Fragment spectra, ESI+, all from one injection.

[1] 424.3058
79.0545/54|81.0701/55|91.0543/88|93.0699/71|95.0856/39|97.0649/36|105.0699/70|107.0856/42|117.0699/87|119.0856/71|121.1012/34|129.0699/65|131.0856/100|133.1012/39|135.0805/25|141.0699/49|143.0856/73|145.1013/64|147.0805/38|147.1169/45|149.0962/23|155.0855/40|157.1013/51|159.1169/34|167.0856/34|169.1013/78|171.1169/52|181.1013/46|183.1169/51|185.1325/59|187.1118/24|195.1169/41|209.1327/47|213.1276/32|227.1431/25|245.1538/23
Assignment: Level 3: related to the [M+NH4]+ ion of cholic acid, CC(CCC(=O)O)C1CCC2C3C(O)CC4CC(O)CCC4(C)C3CC(O)C12C, with -H2 (-2.0157 Da). (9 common, 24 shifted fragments) Likely C24H38O5, observed as [M+NH4]+. The scaffold is a hypothesis. Elutes at 597 s.
Peak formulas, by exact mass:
  m/z 79.0545 C6H7+
  m/z 81.0701 C6H9+
  m/z 91.0543 C7H7+
  m/z 93.0699 C7H9+
  m/z 95.0856 C7H11+
  m/z 105.0699 C8H9+
  m/z 107.0856 C8H11+
  m/z 117.0699 C9H9+
  m/z 119.0856 C9H11+
  m/z 129.0699 C10H9+
  m/z 141.0699 C11H9+
  m/z 143.0856 C11H11+
  m/z 147.0805 C10H11O+
  m/z 147.1169 C11H15+
  m/z 149.0962 C10H13O+
  m/z 155.0855 C12H11+
  m/z 157.1013 C12H13+
  m/z 159.1169 C12H15+
  m/z 167.0856 C13H11+
  m/z 169.1013 C13H13+
  m/z 171.1169 C13H15+
  m/z 181.1013 C14H13+
  m/z 183.1169 C14H15+
  m/z 185.1325 C14H17+
  m/z 187.1118 C13H15O+
  m/z 195.1169 C15H15+
  m/z 209.1327 C16H17+
  m/z 227.1431 C16H19O+

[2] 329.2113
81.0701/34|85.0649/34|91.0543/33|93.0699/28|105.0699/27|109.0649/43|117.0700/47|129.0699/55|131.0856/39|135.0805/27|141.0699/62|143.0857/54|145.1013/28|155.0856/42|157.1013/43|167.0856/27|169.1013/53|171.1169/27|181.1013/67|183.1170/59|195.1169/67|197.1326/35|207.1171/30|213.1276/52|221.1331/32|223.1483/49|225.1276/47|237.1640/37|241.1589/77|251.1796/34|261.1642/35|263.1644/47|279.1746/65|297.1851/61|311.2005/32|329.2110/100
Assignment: The ion is C21H29O3+. (p = 1.00). Elutes at 587 s.
Peak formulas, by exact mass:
  m/z 81.0701 C6H9+
  m/z 85.0649 C5H9O+
  m/z 91.0543 C7H7+
  m/z 93.0699 C7H9+
  m/z 105.0699 C8H9+
  m/z 109.0649 C7H9O+
  m/z 117.0700 C9H9+
  m/z 129.0699 C10H9+
  m/z 141.0699 C11H9+
  m/z 143.0857 C11H11+
  m/z 155.0856 C12H11+
  m/z 157.1013 C12H13+
  m/z 167.0856 C13H11+
  m/z 169.1013 C13H13+
  m/z 171.1169 C13H15+
  m/z 181.1013 C14H13+
  m/z 183.1170 C14H15+
  m/z 195.1169 C15H15+
  m/z 197.1326 C15H17+
  m/z 213.1276 C15H17O+
  m/z 223.1483 C17H19+
  m/z 225.1276 C16H17O+
  m/z 237.1640 C18H21+ (loss of C3H8O3)
  m/z 241.1589 C17H21O+ (loss of C4H8O2)
  m/z 251.1796 C19H23+ (loss of C2H6O3)
  m/z 261.1642 C20H21+ (loss of CH8O3)
  m/z 263.1644 C16H23O3+ (loss of C5H6)
  m/z 279.1746 C20H23O+ (loss of CH6O2)
  m/z 297.1851 C20H25O2+ (loss of CH4O)
  m/z 311.2005 C21H27O2+ (loss of H2O)
  m/z 329.2110 C21H29O3+ (precursor)

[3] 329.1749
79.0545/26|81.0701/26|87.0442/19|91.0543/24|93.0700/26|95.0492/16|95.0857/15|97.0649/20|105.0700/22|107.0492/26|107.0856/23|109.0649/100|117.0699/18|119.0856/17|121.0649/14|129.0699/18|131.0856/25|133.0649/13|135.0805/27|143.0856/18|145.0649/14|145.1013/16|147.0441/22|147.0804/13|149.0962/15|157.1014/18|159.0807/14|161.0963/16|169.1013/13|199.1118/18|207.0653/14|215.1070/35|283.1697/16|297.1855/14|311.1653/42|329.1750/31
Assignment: C20H25O4+; most likely C20H24O4 as [M+H]+. No structure assigned. (p = 0.71). Elutes at 600 s.
Ranked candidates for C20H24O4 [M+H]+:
  0.24 Crocetin, CC(C=CC=C(C)C(=O)O)=CC=CC=C(C)C=CC=C(C)C(=O)O
  0.76 none of these
Peak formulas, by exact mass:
  m/z 79.0545 C6H7+
  m/z 81.0701 C6H9+
  m/z 87.0442 C4H7O2+
  m/z 91.0543 C7H7+
  m/z 93.0700 C7H9+
  m/z 95.0492 C6H7O+
  m/z 95.0857 C7H11+
  m/z 97.0649 C6H9O+
  m/z 105.0700 C8H9+
  m/z 107.0492 C7H7O+
  m/z 107.0856 C8H11+
  m/z 109.0649 C7H9O+
  m/z 117.0699 C9H9+
  m/z 119.0856 C9H11+
  m/z 121.0649 C8H9O+
  m/z 129.0699 C10H9+
  m/z 133.0649 C9H9O+
  m/z 143.0856 C11H11+
  m/z 145.0649 C10H9O+
  m/z 147.0441 C9H7O2+
  m/z 147.0804 C10H11O+
  m/z 149.0962 C10H13O+
  m/z 157.1014 C12H13+
  m/z 159.0807 C11H11O+
  m/z 161.0963 C11H13O+
  m/z 169.1013 C13H13+
  m/z 199.1118 C14H15O+
  m/z 207.0653 C11H11O4+
  m/z 215.1070 C14H15O2+
  m/z 283.1697 C19H23O2+ (loss of CH2O2)
  m/z 311.1653 C20H23O3+ (loss of H2O)
  m/z 329.1750 C20H25O4+ (precursor)

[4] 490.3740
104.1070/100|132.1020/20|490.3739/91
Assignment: The ion is C26H52NO7+. (p = 0.99). Elutes at 599 s.
Peak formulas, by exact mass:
  m/z 104.1070 C5H14NO+
  m/z 132.1020 C6H14NO2+
  m/z 490.3739 C26H52NO7+ (precursor)

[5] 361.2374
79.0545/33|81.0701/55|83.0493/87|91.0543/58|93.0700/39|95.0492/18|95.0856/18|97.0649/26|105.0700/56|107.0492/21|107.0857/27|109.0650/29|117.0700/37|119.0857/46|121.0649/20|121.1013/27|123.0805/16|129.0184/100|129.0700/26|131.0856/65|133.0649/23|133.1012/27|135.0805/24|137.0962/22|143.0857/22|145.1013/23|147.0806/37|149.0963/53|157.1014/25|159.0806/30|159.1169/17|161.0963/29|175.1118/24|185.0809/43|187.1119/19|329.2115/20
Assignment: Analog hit: Canrenoic acid | CC12CCC(=O)C=C1C=CC1C2CCC2(C)C1CCC2(O)CCC(=O)O | [M+H]+ | delta +2.0157 | +H2. 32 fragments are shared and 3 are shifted. Likely C22H32O4, observed as [M+H]+. Treat the relationship as a lead only. Elutes at 628 s.
Peak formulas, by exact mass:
  m/z 79.0545 C6H7+
  m/z 81.0701 C6H9+
  m/z 83.0493 C5H7O+
  m/z 91.0543 C7H7+
  m/z 93.0700 C7H9+
  m/z 95.0492 C6H7O+
  m/z 95.0856 C7H11+
  m/z 97.0649 C6H9O+
  m/z 105.0700 C8H9+
  m/z 107.0492 C7H7O+
  m/z 107.0857 C8H11+
  m/z 109.0650 C7H9O+
  m/z 117.0700 C9H9+
  m/z 119.0857 C9H11+
  m/z 121.0649 C8H9O+
  m/z 123.0805 C8H11O+
  m/z 129.0700 C10H9+
  m/z 133.0649 C9H9O+
  m/z 137.0962 C9H13O+
  m/z 143.0857 C11H11+
  m/z 147.0806 C10H11O+
  m/z 149.0963 C10H13O+
  m/z 157.1014 C12H13+
  m/z 159.0806 C11H11O+
  m/z 159.1169 C12H15+
  m/z 161.0963 C11H13O+
  m/z 175.1118 C12H15O+
  m/z 187.1119 C13H15O+

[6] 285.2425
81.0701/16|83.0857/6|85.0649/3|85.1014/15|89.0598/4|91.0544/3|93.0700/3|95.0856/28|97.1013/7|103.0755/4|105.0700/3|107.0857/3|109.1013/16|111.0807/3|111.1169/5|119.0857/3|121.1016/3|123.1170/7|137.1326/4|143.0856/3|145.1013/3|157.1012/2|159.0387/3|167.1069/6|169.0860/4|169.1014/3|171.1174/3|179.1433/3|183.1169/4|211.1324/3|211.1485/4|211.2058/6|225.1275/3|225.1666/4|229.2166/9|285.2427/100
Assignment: The ion is C17H33O3+. (p = 1.00). Elutes at 592 s.
Peak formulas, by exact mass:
  m/z 81.0701 C6H9+
  m/z 83.0857 C6H11+
  m/z 85.0649 C5H9O+
  m/z 85.1014 C6H13+
  m/z 91.0544 C7H7+
  m/z 93.0700 C7H9+
  m/z 95.0856 C7H11+
  m/z 97.1013 C7H13+
  m/z 103.0755 C5H11O2+
  m/z 105.0700 C8H9+
  m/z 107.0857 C8H11+
  m/z 109.1013 C8H13+
  m/z 111.0807 C7H11O+
  m/z 111.1169 C8H15+
  m/z 119.0857 C9H11+
  m/z 123.1170 C9H15+
  m/z 137.1326 C10H17+
  m/z 211.2058 C14H27O+ (loss of C3H6O2)
  m/z 229.2166 C14H29O2+ (loss of C3H4O)
  m/z 285.2427 C17H33O3+ (precursor)

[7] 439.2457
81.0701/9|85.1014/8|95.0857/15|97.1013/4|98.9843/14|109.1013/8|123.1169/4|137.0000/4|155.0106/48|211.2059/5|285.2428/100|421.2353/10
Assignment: The ion is C20H40O8P+. Class: Glycerophospholipids. (p = 0.97). Elutes at 606 s.
Peak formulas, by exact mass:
  m/z 81.0701 C6H9+
  m/z 85.1014 C6H13+
  m/z 95.0857 C7H11+
  m/z 97.1013 C7H13+
  m/z 98.9843 H4O4P+
  m/z 109.1013 C8H13+
  m/z 123.1169 C9H15+
  m/z 137.0000 C3H6O4P+
  m/z 155.0106 C3H8O5P+
  m/z 211.2059 C14H27O+
  m/z 285.2428 C17H33O3+
  m/z 421.2353 C20H38O7P+ (loss of H2O)

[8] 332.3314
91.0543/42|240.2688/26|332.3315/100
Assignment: The ion is C23H42N+. Class: Benzene and substituted derivatives. (p = 1.00). Elutes at 606 s.
Peak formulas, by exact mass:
  m/z 91.0543 C7H7+
  m/z 240.2688 C16H34N+ (loss of C7H8)
  m/z 332.3315 C23H42N+ (precursor)

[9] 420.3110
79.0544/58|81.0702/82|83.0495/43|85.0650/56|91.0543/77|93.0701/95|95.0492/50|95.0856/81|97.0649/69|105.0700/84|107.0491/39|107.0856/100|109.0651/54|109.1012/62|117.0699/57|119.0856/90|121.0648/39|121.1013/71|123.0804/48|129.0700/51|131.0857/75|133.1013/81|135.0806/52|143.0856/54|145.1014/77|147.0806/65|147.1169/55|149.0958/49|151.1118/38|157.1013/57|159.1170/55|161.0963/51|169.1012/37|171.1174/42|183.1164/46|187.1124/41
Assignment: C25H42NO4+; most likely C25H38O4 as [M+NH4]+. No structure assigned. (p = 0.97). Elutes at 612 s.
Ranked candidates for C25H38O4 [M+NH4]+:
  0.26 terpestacin, CC1=CCC2(C)C(=O)C(O)=C(C(C)CO)C2CC=C(C)C(O)CCC(C)=CCC1
  0.03 fusarielin A, CC=C(C)C1C(C=CC=C(C)C(O)C(C)CO)C2CC3OC3(C)CC2C2OC21C
  0.03 1,13,20-trihydroxypentacosa-7,10,14,16,18,22-hexaen-4-one, CCC=CCC(O)C=CC=CC=CC(O)CC=CCC=CCCC(=O)CCCO
  0.68 none of these
Peak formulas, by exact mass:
  m/z 79.0544 C6H7+
  m/z 81.0702 C6H9+
  m/z 83.0495 C5H7O+
  m/z 85.0650 C5H9O+
  m/z 91.0543 C7H7+
  m/z 93.0701 C7H9+
  m/z 95.0492 C6H7O+
  m/z 95.0856 C7H11+
  m/z 97.0649 C6H9O+
  m/z 105.0700 C8H9+
  m/z 107.0491 C7H7O+
  m/z 107.0856 C8H11+
  m/z 109.0651 C7H9O+
  m/z 109.1012 C8H13+
  m/z 117.0699 C9H9+
  m/z 119.0856 C9H11+
  m/z 121.0648 C8H9O+
  m/z 123.0804 C8H11O+
  m/z 129.0700 C10H9+
  m/z 143.0856 C11H11+
  m/z 147.0806 C10H11O+
  m/z 147.1169 C11H15+
  m/z 149.0958 C10H13O+
  m/z 151.1118 C10H15O+
  m/z 157.1013 C12H13+
  m/z 159.1170 C12H15+
  m/z 161.0963 C11H13O+
  m/z 169.1012 C13H13+
  m/z 171.1174 C13H15+
  m/z 183.1164 C14H15+
  m/z 187.1124 C13H15O+

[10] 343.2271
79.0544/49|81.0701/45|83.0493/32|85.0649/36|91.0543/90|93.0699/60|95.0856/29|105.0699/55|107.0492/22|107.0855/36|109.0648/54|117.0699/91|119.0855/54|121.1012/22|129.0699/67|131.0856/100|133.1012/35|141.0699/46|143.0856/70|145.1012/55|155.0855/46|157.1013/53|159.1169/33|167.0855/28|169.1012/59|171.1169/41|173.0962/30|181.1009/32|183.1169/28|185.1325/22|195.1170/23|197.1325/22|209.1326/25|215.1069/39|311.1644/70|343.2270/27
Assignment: The ion is C22H31O3+. (p = 1.00). Elutes at 616 s.
Peak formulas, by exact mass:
  m/z 79.0544 C6H7+
  m/z 81.0701 C6H9+
  m/z 83.0493 C5H7O+
  m/z 85.0649 C5H9O+
  m/z 91.0543 C7H7+
  m/z 93.0699 C7H9+
  m/z 95.0856 C7H11+
  m/z 105.0699 C8H9+
  m/z 107.0492 C7H7O+
  m/z 107.0855 C8H11+
  m/z 109.0648 C7H9O+
  m/z 117.0699 C9H9+
  m/z 119.0855 C9H11+
  m/z 129.0699 C10H9+
  m/z 141.0699 C11H9+
  m/z 143.0856 C11H11+
  m/z 155.0855 C12H11+
  m/z 157.1013 C12H13+
  m/z 159.1169 C12H15+
  m/z 167.0855 C13H11+
  m/z 169.1012 C13H13+
  m/z 171.1169 C13H15+
  m/z 173.0962 C12H13O+
  m/z 181.1009 C14H13+
  m/z 183.1169 C14H15+
  m/z 185.1325 C14H17+
  m/z 195.1170 C15H15+
  m/z 197.1325 C15H17+
  m/z 209.1326 C16H17+
  m/z 215.1069 C14H15O2+
  m/z 343.2270 C22H31O3+ (precursor)

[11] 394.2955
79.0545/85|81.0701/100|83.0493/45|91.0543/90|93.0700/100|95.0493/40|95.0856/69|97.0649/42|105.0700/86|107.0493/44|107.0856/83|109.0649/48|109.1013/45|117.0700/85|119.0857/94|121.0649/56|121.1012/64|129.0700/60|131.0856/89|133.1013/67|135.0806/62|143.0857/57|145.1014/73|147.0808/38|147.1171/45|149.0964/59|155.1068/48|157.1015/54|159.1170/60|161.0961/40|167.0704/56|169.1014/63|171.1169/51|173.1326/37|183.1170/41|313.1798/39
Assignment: The ion is C23H40NO4+. (p = 1.00). Elutes at 615 s.
Peak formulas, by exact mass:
  m/z 79.0545 C6H7+
  m/z 81.0701 C6H9+
  m/z 83.0493 C5H7O+
  m/z 91.0543 C7H7+
  m/z 93.0700 C7H9+
  m/z 95.0493 C6H7O+
  m/z 95.0856 C7H11+
  m/z 97.0649 C6H9O+
  m/z 105.0700 C8H9+
  m/z 107.0493 C7H7O+
  m/z 107.0856 C8H11+
  m/z 109.0649 C7H9O+
  m/z 109.1013 C8H13+
  m/z 117.0700 C9H9+
  m/z 119.0857 C9H11+
  m/z 121.0649 C8H9O+
  m/z 129.0700 C10H9+
  m/z 143.0857 C11H11+
  m/z 147.0808 C10H11O+
  m/z 147.1171 C11H15+
  m/z 149.0964 C10H13O+
  m/z 155.1068 C9H15O2+
  m/z 157.1015 C12H13+
  m/z 159.1170 C12H15+
  m/z 161.0961 C11H13O+
  m/z 167.0704 C9H11O3+
  m/z 169.1014 C13H13+
  m/z 171.1169 C13H15+
  m/z 173.1326 C13H17+
  m/z 183.1170 C14H15+

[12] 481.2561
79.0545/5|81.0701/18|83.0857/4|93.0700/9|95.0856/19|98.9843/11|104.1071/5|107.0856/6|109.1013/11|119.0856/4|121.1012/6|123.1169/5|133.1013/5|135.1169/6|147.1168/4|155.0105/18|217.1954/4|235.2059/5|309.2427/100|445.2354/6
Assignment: Lipid LPG 16:2 (C22H41O9P, [M+H]+); chains and positions are not fixed. (p = 0.91). Elutes at 590 s.
Peak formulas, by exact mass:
  m/z 79.0545 C6H7+
  m/z 81.0701 C6H9+
  m/z 83.0857 C6H11+
  m/z 93.0700 C7H9+
  m/z 95.0856 C7H11+
  m/z 98.9843 H4O4P+
  m/z 107.0856 C8H11+
  m/z 109.1013 C8H13+
  m/z 119.0856 C9H11+
  m/z 123.1169 C9H15+
  m/z 135.1169 C10H15+
  m/z 147.1168 C11H15+
  m/z 155.0105 C3H8O5P+
  m/z 217.1954 C16H25+
  m/z 235.2059 C16H27O+
  m/z 309.2427 C19H33O3+
  m/z 445.2354 C22H38O7P+ (loss of 2 H2O)

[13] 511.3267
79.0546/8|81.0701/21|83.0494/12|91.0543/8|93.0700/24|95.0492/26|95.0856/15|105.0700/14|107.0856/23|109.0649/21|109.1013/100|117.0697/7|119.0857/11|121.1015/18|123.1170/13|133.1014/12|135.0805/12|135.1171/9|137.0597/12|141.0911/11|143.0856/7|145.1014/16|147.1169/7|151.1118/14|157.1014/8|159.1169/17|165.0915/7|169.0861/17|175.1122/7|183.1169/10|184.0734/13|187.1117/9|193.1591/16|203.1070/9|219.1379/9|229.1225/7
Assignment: The ion is C28H47O8+. (p = 0.99). Elutes at 607 s.
Peak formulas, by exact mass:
  m/z 79.0546 C6H7+
  m/z 81.0701 C6H9+
  m/z 83.0494 C5H7O+
  m/z 91.0543 C7H7+
  m/z 93.0700 C7H9+
  m/z 95.0492 C6H7O+
  m/z 95.0856 C7H11+
  m/z 105.0700 C8H9+
  m/z 107.0856 C8H11+
  m/z 109.0649 C7H9O+
  m/z 109.1013 C8H13+
  m/z 117.0697 C9H9+
  m/z 119.0857 C9H11+
  m/z 123.1170 C9H15+
  m/z 135.1171 C10H15+
  m/z 137.0597 C8H9O2+
  m/z 141.0911 C8H13O2+
  m/z 143.0856 C11H11+
  m/z 147.1169 C11H15+
  m/z 151.1118 C10H15O+
  m/z 157.1014 C12H13+
  m/z 159.1169 C12H15+
  m/z 165.0915 C10H13O2+
  m/z 169.0861 C9H13O3+
  m/z 175.1122 C12H15O+
  m/z 183.1169 C14H15+
  m/z 184.0734 C9H12O4+•
  m/z 187.1117 C13H15O+
  m/z 193.1591 C13H21O+
  m/z 203.1070 C13H15O2+
  m/z 219.1379 C14H19O2+
  m/z 229.1225 C15H17O2+

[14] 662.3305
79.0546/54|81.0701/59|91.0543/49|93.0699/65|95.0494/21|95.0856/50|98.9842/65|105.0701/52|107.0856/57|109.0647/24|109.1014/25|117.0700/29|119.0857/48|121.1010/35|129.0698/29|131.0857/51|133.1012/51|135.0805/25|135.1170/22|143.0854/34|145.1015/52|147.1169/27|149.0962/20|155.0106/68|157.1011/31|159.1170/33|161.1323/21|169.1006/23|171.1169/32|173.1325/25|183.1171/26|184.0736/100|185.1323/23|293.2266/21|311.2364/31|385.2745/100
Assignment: The ion is C31H53NO12P+. (p = 0.99). Elutes at 614 s.
Peak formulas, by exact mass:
  m/z 79.0546 C6H7+
  m/z 81.0701 C6H9+
  m/z 91.0543 C7H7+
  m/z 93.0699 C7H9+
  m/z 95.0494 C6H7O+
  m/z 95.0856 C7H11+
  m/z 98.9842 H4O4P+
  m/z 105.0701 C8H9+
  m/z 107.0856 C8H11+
  m/z 109.0647 C7H9O+
  m/z 109.1014 C8H13+
  m/z 117.0700 C9H9+
  m/z 119.0857 C9H11+
  m/z 129.0698 C10H9+
  m/z 135.1170 C10H15+
  m/z 143.0854 C11H11+
  m/z 147.1169 C11H15+
  m/z 149.0962 C10H13O+
  m/z 155.0106 C3H8O5P+
  m/z 157.1011 C12H13+
  m/z 159.1170 C12H15+
  m/z 161.1323 C12H17+
  m/z 169.1006 C13H13+
  m/z 171.1169 C13H15+
  m/z 173.1325 C13H17+
  m/z 183.1171 C14H15+
  m/z 184.0736 C5H15NO4P+
  m/z 185.1323 C14H17+
  m/z 293.2266 C22H29+
  m/z 311.2364 C22H31O+
  m/z 385.2745 C25H37O3+

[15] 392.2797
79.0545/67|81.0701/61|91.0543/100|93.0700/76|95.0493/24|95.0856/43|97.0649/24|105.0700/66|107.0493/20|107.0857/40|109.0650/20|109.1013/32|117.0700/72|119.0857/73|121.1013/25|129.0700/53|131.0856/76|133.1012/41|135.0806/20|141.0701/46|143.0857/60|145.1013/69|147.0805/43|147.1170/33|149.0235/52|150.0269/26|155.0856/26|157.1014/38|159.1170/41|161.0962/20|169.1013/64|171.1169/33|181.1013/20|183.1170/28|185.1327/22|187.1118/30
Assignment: C23H38NO4+; most likely C23H34O4 as [M+NH4]+. No structure assigned. (p = 0.95). Elutes at 624 s.
Peak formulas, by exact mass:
  m/z 79.0545 C6H7+
  m/z 81.0701 C6H9+
  m/z 91.0543 C7H7+
  m/z 93.0700 C7H9+
  m/z 95.0493 C6H7O+
  m/z 95.0856 C7H11+
  m/z 97.0649 C6H9O+
  m/z 105.0700 C8H9+
  m/z 107.0493 C7H7O+
  m/z 107.0857 C8H11+
  m/z 109.0650 C7H9O+
  m/z 109.1013 C8H13+
  m/z 117.0700 C9H9+
  m/z 119.0857 C9H11+
  m/z 129.0700 C10H9+
  m/z 141.0701 C11H9+
  m/z 143.0857 C11H11+
  m/z 147.0805 C10H11O+
  m/z 147.1170 C11H15+
  m/z 149.0235 C8H5O3+
  m/z 155.0856 C12H11+
  m/z 157.1014 C12H13+
  m/z 159.1170 C12H15+
  m/z 161.0962 C11H13O+
  m/z 169.1013 C13H13+
  m/z 171.1169 C13H15+
  m/z 181.1013 C14H13+
  m/z 183.1170 C14H15+
  m/z 185.1327 C14H17+
  m/z 187.1118 C13H15O+

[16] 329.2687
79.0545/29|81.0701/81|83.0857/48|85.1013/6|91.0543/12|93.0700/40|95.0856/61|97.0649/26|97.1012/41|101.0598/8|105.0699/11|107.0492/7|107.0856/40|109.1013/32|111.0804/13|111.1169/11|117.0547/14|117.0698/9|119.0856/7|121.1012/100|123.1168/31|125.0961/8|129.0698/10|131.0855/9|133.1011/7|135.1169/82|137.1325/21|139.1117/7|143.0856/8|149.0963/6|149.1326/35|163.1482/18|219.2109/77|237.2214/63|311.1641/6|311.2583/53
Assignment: The ion is C19H37O4+. Class: Glycerolipids. (p = 1.00). Elutes at 602 s.
Peak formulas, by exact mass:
  m/z 79.0545 C6H7+
  m/z 81.0701 C6H9+
  m/z 83.0857 C6H11+
  m/z 85.1013 C6H13+
  m/z 91.0543 C7H7+
  m/z 93.0700 C7H9+
  m/z 95.0856 C7H11+
  m/z 97.0649 C6H9O+
  m/z 97.1012 C7H13+
  m/z 101.0598 C5H9O2+
  m/z 105.0699 C8H9+
  m/z 107.0492 C7H7O+
  m/z 107.0856 C8H11+
  m/z 109.1013 C8H13+
  m/z 111.0804 C7H11O+
  m/z 111.1169 C8H15+
  m/z 117.0547 C5H9O3+
  m/z 117.0698 C9H9+
  m/z 119.0856 C9H11+
  m/z 123.1168 C9H15+
  m/z 125.0961 C8H13O+
  m/z 129.0698 C10H9+
  m/z 135.1169 C10H15+
  m/z 137.1325 C10H17+
  m/z 139.1117 C9H15O+
  m/z 143.0856 C11H11+
  m/z 149.0963 C10H13O+
  m/z 149.1326 C11H17+
  m/z 163.1482 C12H19+
  m/z 219.2109 C16H27+
  m/z 237.2214 C16H29O+ (loss of C3H8O3)
  m/z 311.2583 C19H35O3+ (loss of H2O)

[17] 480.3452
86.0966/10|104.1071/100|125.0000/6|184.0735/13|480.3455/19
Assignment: The ion is C24H51NO6P+. (p = 1.00). Elutes at 588 s.
Peak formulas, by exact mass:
  m/z 86.0966 C5H12N+
  m/z 104.1071 C5H14NO+
  m/z 125.0000 C2H6O4P+
  m/z 184.0735 C5H15NO4P+
  m/z 480.3455 C24H51NO6P+ (precursor)

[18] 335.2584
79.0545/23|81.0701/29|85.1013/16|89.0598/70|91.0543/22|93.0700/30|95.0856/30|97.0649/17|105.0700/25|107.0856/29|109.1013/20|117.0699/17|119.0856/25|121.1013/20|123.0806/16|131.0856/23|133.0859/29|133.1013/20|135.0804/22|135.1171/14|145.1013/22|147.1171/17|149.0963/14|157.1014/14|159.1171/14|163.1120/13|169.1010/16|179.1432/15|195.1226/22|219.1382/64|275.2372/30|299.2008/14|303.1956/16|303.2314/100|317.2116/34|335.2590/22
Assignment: The ion is C21H35O3+. (p = 1.00). Elutes at 613 s.
Peak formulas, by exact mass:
  m/z 79.0545 C6H7+
  m/z 81.0701 C6H9+
  m/z 85.1013 C6H13+
  m/z 91.0543 C7H7+
  m/z 93.0700 C7H9+
  m/z 95.0856 C7H11+
  m/z 97.0649 C6H9O+
  m/z 105.0700 C8H9+
  m/z 107.0856 C8H11+
  m/z 109.1013 C8H13+
  m/z 117.0699 C9H9+
  m/z 119.0856 C9H11+
  m/z 123.0806 C8H11O+
  m/z 135.1171 C10H15+
  m/z 147.1171 C11H15+
  m/z 149.0963 C10H13O+
  m/z 157.1014 C12H13+
  m/z 159.1171 C12H15+
  m/z 163.1120 C11H15O+
  m/z 169.1010 C13H13+
  m/z 179.1432 C12H19O+
  m/z 219.1382 C14H19O2+
  m/z 275.2372 C19H31O+ (loss of C2H4O2)
  m/z 303.2314 C20H31O2+ (loss of CH4O)
  m/z 335.2590 C21H35O3+ (precursor)

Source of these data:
Source given for the study: Ocean Environmental Samples
Instrument: Q Exactive
Setting: ocean, CCE P2107 cruise
Method: Q Exactive
Dataset: 220420 CCEP2107JA EnvMetabOrbi
